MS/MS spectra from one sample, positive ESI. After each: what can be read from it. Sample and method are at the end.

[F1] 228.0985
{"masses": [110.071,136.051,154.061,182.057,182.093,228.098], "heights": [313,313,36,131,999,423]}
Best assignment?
Likely formula C9H13N3O4 ([M+H]+, ion C9H14N3O4+). Confidence 0.99. tR 42 s.
Structure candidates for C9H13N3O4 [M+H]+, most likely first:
3-hydroxypropionyl histidine, O=C(CCO)NC(Cc1cnc[nH]1)C(=O)O (0.05)
CC(O)C(=O)NC(Cc1cnc[nH]1)C(=O)O (in silico) (0.04)
2-(ethoxycarbonylamino)-3-(1H-imidazol-5-yl)propanoic acid, CCOC(=O)NC(Cc1cnc[nH]1)C(=O)O (0.04)
not listed (0.87)

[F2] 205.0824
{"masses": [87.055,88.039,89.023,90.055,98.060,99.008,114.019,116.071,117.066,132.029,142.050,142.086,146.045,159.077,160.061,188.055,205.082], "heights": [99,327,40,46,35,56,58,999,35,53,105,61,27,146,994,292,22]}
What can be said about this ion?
Likely formula C7H12N2O5 ([M+H]+, ion C7H13N2O5+). Confidence 0.95. tR 45 s.
Structure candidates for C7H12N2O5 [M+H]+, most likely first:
CC(O)C(=O)NC(CC(N)=O)C(=O)O (in silico) (0.15)
EOC-Asn, CCOC(=O)NC(CC(N)=O)C(=O)O (0.05)
not listed (0.80)

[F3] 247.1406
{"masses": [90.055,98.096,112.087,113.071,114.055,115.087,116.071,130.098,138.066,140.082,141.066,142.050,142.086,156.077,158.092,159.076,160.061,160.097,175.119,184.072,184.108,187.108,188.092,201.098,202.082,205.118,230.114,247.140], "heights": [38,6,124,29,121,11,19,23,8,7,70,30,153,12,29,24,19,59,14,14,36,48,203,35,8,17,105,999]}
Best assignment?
Main product ions: 230.114 C9H16N3O4+, 188.092 C8H14NO4+, 142.086 C7H12NO2+, 141.066 C6H9N2O2+, 114.055 C5H8NO2+, 112.087 C5H10N3+. Likely formula C9H18N4O4 ([M+H]+, ion C9H19N4O4+). Confidence 0.91. tR 51 s.
Structure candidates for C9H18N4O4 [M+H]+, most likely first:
CCOC(=O)NC(CCCN=C(N)N)C(=O)O (0.11)
CC(O)C(=O)NC(CCCNC(=N)N)C(=O)O (in silico) (0.04)
3-hydroxypropionyl arginine, N=C(NCCCC(N)C(=O)O)NC(=O)CCO (0.04)
not listed (0.81)

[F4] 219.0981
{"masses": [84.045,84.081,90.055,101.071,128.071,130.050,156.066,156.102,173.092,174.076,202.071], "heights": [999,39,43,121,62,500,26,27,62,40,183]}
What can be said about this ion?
Fragment formulas: 202.071 C8H12NO5+, 130.050 C5H8NO3+, 84.045 C4H6NO+. Likely formula C8H14N2O5 ([M+H]+, ion C8H15N2O5+). Confidence 0.99. tR 57 s.
Structure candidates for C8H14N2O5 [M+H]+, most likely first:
N-lactoylglutamine, CC(O)C(=O)NC(CCC(N)=O)C(=O)O (0.06)
5-amino-2-[[(1R)-1-carboxyethyl]amino]-5-oxopentanoic acid, CC(NC(CCC(N)=O)C(=O)O)C(=O)O (0.04)
not listed (0.90)

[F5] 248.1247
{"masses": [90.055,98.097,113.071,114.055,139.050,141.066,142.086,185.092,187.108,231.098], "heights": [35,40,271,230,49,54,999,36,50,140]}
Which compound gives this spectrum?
Fragments: 142.086 C7H12NO2+, 113.071 C5H9N2O+. Likely formula C9H17N3O5 ([M+H]+, ion C9H18N3O5+). Confidence 0.98. tR 86 s.
Structure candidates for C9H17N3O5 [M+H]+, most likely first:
CC(NC(CCCNC(N)=O)C(=O)O)C(=O)O (0.26)
CCOC(=O)NC(CCCNC(N)=O)C(=O)O (in silico) (0.11)
CC(O)C(=O)NC(CCCNC(N)=O)C(=O)O (in silico) (0.03)
not listed (0.60)

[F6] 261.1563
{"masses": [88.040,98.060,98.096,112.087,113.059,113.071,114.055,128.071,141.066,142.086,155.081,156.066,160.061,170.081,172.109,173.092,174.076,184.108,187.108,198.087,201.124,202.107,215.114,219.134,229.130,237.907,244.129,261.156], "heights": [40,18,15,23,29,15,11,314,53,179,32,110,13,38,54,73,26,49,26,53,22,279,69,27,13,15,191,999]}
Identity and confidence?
Likely formula C10H20N4O4 ([M+H]+, ion C10H21N4O4+). Confidence 0.91. tR 119 s.

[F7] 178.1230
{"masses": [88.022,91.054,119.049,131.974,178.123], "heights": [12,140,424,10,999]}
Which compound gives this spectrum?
Fragment formulas: 119.049 C8H7O+, 91.054 C7H7+. The ion is C11H16NO+. Confidence 1.00. tR 119 s.
Structure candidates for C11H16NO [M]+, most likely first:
trimethyl(phenacyl)azanium, C[N+](C)(C)CC(=O)c1ccccc1 (0.15)
(2-formylphenyl)methyl-trimethylazanium, C[N+](C)(C)Cc1ccccc1C=O (0.05)
not listed (0.80)

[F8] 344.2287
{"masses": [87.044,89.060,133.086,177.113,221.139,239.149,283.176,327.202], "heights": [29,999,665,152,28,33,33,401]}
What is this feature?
Peaks explained: 327.202 C14H31O8+, 177.113 C8H17O4+, 133.086 C6H13O3+, 89.060 C4H9O2+. heptaethylene glycol, OCCOCCOCCOCCOCCOCCOCCO; C14H30O8, [M+NH4]+. No standard was run. Confidence 0.96. tR 124 s.
Structure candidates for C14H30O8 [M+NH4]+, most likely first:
heptaethylene glycol, OCCOCCOCCOCCOCCOCCOCCO (0.96)
not listed (0.04)

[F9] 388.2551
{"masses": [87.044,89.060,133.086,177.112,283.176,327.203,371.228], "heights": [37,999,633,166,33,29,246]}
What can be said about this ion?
Octaethylene glycol, OCCOCCOCCOCCOCCOCCOCCOCCO; C16H34O9, [M+NH4]+. No standard was run. Confidence 0.91. tR 126 s.
Structure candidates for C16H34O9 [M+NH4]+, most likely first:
Octaethylene glycol, OCCOCCOCCOCCOCCOCCOCCOCCO (0.91)
not listed (0.09)

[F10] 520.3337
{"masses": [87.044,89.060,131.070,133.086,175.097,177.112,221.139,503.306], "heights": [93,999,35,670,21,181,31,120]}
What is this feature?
C22H46O12, seen as [M+NH4]+. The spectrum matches undecaethylene glycol, OCCOCCOCCOCCOCCOCCOCCOCCOCCOCCOCCO (MSI level 2). tR 132 s.

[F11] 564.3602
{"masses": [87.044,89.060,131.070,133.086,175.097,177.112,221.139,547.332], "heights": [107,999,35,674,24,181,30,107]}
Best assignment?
Fragment formulas: 177.112 C8H17O4+, 133.086 C6H13O3+, 89.060 C4H9O2+, 87.044 C4H7O2+. Putatively dodecaethylene glycol (C24H50O13, [M+NH4]+): OCCOCCOCCOCCOCCOCCOCCOCCOCCOCCOCCOCCO. tR 134 s.

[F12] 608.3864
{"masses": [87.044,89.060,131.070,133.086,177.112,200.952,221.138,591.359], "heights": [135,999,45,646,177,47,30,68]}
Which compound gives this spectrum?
Level 3: C26H54O14 | [M+NH4]+ | HO-PEG13-OH or isomer | OCCOCCOCCOCCOCCOCCOCCOCCOCCOCCOCCOCCOCCO. tR 136 s.

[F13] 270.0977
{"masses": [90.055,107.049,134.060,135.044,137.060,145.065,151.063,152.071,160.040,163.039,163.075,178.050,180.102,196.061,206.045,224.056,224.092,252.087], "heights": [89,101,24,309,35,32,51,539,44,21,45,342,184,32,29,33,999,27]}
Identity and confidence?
Likely formula C12H15NO6 ([M+H]+, ion C12H16NO6+). Likely class: Carboxylic acids and derivatives. Confidence 0.97. tR 136 s.
Structure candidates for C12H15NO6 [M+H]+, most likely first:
O=C(CCc1ccc(O)c(O)c1)NC(CO)C(=O)O (0.07)
CC(O)C(=O)NC(Cc1ccc(O)c(O)c1)C(=O)O (in silico) (0.03)
not listed (0.90)

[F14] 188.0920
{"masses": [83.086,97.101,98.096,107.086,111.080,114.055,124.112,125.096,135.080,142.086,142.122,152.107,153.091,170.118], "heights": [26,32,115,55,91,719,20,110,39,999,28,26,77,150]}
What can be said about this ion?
Likely formula C8H13NO4 ([M+H]+, ion C8H14NO4+). Confidence 0.98. tR 137 s.

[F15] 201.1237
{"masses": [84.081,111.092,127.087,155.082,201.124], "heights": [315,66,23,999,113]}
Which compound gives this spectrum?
The ion is C9H17N2O3+. Confidence 0.98. tR 137 s.

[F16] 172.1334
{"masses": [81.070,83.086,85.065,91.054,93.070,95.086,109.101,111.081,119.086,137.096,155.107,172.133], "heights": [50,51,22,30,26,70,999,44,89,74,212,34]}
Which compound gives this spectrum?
Likely formula C9H14O2 ([M+NH4]+, ion C9H18NO2+). Confidence 0.83. tR 142 s.

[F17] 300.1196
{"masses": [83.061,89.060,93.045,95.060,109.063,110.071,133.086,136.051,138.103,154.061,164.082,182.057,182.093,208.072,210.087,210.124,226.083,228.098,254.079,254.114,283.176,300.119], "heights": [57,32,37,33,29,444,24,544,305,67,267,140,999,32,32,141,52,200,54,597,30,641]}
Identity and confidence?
Likely formula C12H17N3O6 ([M+H]+, ion C12H18N3O6+). Confidence 0.95. tR 144 s.

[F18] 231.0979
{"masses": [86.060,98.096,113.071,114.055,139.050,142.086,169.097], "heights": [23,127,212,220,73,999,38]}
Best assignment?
The ion is C9H15N2O5+. Confidence 0.98. tR 147 s.

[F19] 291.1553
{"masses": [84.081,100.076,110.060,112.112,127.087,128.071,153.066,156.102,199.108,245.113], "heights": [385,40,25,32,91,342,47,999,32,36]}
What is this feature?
Main product ions: 156.102 C8H14NO2+, 153.066 C7H9N2O2+, 128.071 C6H10NO2+, 127.087 C6H11N2O+, 84.081 C5H10N+. The ion is C12H23N2O6+. Likely class: Carboxylic acids and derivatives. Confidence 0.99. tR 157 s.

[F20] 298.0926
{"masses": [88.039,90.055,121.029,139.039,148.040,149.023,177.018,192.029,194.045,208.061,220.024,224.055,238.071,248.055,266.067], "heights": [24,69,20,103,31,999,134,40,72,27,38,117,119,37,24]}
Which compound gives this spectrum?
Likely formula C13H15NO7 ([M+H]+, ion C13H16NO7+). Confidence 0.91. tR 158 s.

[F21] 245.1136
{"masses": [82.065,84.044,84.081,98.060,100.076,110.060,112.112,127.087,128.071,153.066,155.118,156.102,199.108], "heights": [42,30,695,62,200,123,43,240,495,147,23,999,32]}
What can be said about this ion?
The ion is C10H17N2O5+. Confidence 0.99. tR 159 s.

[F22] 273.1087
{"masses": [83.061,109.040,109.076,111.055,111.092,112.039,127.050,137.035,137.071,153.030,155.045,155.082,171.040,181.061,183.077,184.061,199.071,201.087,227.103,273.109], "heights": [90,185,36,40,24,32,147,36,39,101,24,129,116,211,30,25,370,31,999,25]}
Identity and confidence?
The ion is C11H17N2O6+. Likely class: Carboxylic acids and derivatives. Confidence 0.99. tR 165 s.

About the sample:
Acquired on: Q Exactive
Material: synthetic conjugated bile acid mixture (bile acids CA, CDCA, DCA, HDCA, UDCA, aMCA, bMCA, gMCA with amino acids)
Method: Q Exactive, positive mode LC-MS/MS
Run type: standard
Title: Synthetic Conjugated Bile Acid Mixtures qexactive
Accession: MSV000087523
